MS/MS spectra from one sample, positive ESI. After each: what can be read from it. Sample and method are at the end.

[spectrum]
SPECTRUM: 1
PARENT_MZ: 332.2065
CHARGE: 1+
83.0856 0.37 C6H11+
97.0648 0.60 C6H9O+
107.0855 0.54 C8H11+
109.0648 0.38 C7H9O+
109.1011 0.35 C8H13+
111.0440 0.65 C6H7O2+
111.0804 0.31 C7H11O+
113.0597 0.37 C6H9O2+
123.0805 0.46
123.1167 0.51 C9H15+
125.0960 0.78 C8H13O+
127.0753 0.67 C7H11O2+
135.0804 0.41 C9H11O+
143.1066 0.51 C8H15O2+
153.0910 0.63 C9H13O2+
169.0861 0.34 C9H13O3+
171.1021 0.41 C9H15O3+
181.1585 0.59 C12H21O+
233.1537 0.44 C15H21O2+ loss of CH9NO4
251.1640 0.73 C15H23O3+ loss of CH7NO3
255.1227 0.31 C13H19O5+ loss of C3H11NO
261.1488 0.44 C16H21O3+ loss of H9NO3
269.1385 0.35 C14H21O5+ loss of C2H9NO
269.1747 0.93 C15H25O4+ loss of CH5NO2
279.1588 0.84 C16H23O4+ loss of 2 H2O + NH3
297.1332 0.58
297.1695 0.96 C16H25O5+ loss of H2O + NH3
315.1797 1.00 C16H27O6+ loss of NH3
Annotation: Ion C16H30NO6+, likely [M+NH4]+ of C16H26O6; structure open. Retention time: 5.9 min.

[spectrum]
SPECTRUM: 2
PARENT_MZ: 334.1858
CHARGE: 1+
79.0544 0.10 C6H7+
81.0700 0.28 C6H9+
85.0649 0.08 C5H9O+
95.0856 0.09 C7H11+
97.0648 1.00 C6H9O+
101.0597 0.38 C5H9O2+
109.0648 0.83 C7H9O+
109.1011 0.09 C8H13+
111.0440 0.16 C6H7O2+
111.0804 0.13 C7H11O+
113.0597 0.11 C6H9O2+
115.0753 0.44 C6H11O2+
121.1012 0.09
123.0804 0.27
125.0961 0.13 C8H13O+
127.0753 0.14 C7H11O2+
129.0910 0.08 C7H13O2+
141.0909 0.08 C8H13O2+
149.0960 0.08 C10H13O+
153.0909 0.09 C9H13O2+
155.1065 0.08 C9H15O2+
167.1067 0.11 C10H15O2+
169.0859 0.49 C9H13O3+
185.1172 0.12 C10H17O3+
187.0965 0.08 C9H15O4+
204.1232 0.11 C9H18NO4+
299.1505 0.08
316.1571 0.08
Annotation: Ion C15H28NO7+, likely [M+NH4]+ of C15H24O7; structure open. Retention time: 5.9 min.

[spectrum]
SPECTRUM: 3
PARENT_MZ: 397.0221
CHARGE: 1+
302.0421 0.34 C15H10O7+•
316.0580 0.06
317.0656 1.00 C16H13O7+ loss of SO3
397.0225 0.18 C16H13O10S+ (precursor)
Annotation: Ion C16H13O10S+, likely [M+H]+ of C16H12O10S; structure open. Class: Flavonoids. Retention time: 5.9 min.
Chance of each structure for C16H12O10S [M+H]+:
  Persicarin, COc1cc(-c2oc3cc(O)cc(O)c3c(=O)c2OS(=O)(=O)O)ccc1O: 0.08
  6-Methoxykaempferol 3-O-sulfate, COc1c(O)cc2oc(-c3ccc(O)cc3)c(OS(=O)(=O)O)c(=O)c2c1O: 0.03
  other: 0.89

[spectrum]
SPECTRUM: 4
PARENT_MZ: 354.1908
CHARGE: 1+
131.0702 0.18 C6H11O3+
171.1167 0.09 C13H15+
185.1325 0.10 C14H17+
191.1069 0.08 C12H15O2+
213.1273 0.09 C15H17O+
217.1223 0.13 C14H17O2+
227.1430 0.12 C16H19O+
229.1586 0.10 C16H21O+
231.1380 0.16 C15H19O2+
245.1171 0.14 C15H17O3+
245.1536 0.17 C16H21O2+
255.1378 0.18 C17H19O2+ loss of CH9NO4
259.1327 0.12 C16H19O3+ loss of C2H9NO3
263.1275 0.12 C15H19O4+ loss of C3H9NO2
273.1128 0.11 C16H17O4+ loss of C2H11NO2
273.1484 0.42 C17H21O3+ loss of CH7NO3
275.1637 0.09 C17H23O3+ loss of CH5NO3
277.1431 0.12 C16H21O4+ loss of C2H7NO2
283.1326 0.09 C18H19O3+ loss of H9NO3
291.1227 0.17 C16H19O5+ loss of C2H9NO
291.1587 0.30 C17H23O4+ loss of CH5NO2
301.1072 0.10
301.1431 0.43 C18H21O4+ loss of 2 H2O + NH3
319.1174 0.23
319.1539 1.00 C18H23O5+ loss of H2O + NH3
337.1274 0.26
337.1644 1.00 C18H25O6+ loss of NH3
354.1913 0.16 C18H28NO6+ (precursor)
Annotation: Ion C18H28NO6+, likely [M+NH4]+ of C18H24O6; structure open. Retention time: 5.9 min.

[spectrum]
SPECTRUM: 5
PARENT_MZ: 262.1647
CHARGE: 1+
91.0542 0.04 C7H7+
93.0699 0.02
95.0855 0.02
99.0804 0.03
107.0855 0.06 C8H11+
111.0440 0.70 C6H7O2+
113.0596 0.03
113.0960 0.12 C7H13O+
115.0753 0.02
117.0698 0.05 C9H9+
121.1011 0.12
127.0753 0.02
131.0855 0.11 C10H11+
143.0702 0.04 C7H11O3+
149.0961 0.66 C10H13O+
161.0809 0.02
167.1066 0.12 C10H15O2+ loss of C2H9NO3
177.0909 0.18 C11H13O2+ loss of CH11NO3
181.1222 0.12 C11H17O2+ loss of CH7NO3
185.1170 0.04 C10H17O3+ loss of C2H7NO2
185.1325 0.03
195.1015 1.00 C11H15O3+ loss of CH9NO2
213.1120 0.11 C11H17O4+ loss of CH7NO
227.1276 0.63 C12H19O4+ loss of H2O + NH3
245.1378 0.03
Annotation: Ion C12H24NO5+, likely [M+NH4]+ of C12H20O5; structure open. Retention time: 5.9 min.

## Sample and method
Source given for the study: environmental samples
MS platform: Q Exactive
Preparation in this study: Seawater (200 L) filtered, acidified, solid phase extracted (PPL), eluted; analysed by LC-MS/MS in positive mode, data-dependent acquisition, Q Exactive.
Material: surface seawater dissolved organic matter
Setting: pier surface seawater
Extract: solid phase extraction (PPL)
Study: DOM Inter-Lab LC-MS/MS study - SIO DOM sample
Repository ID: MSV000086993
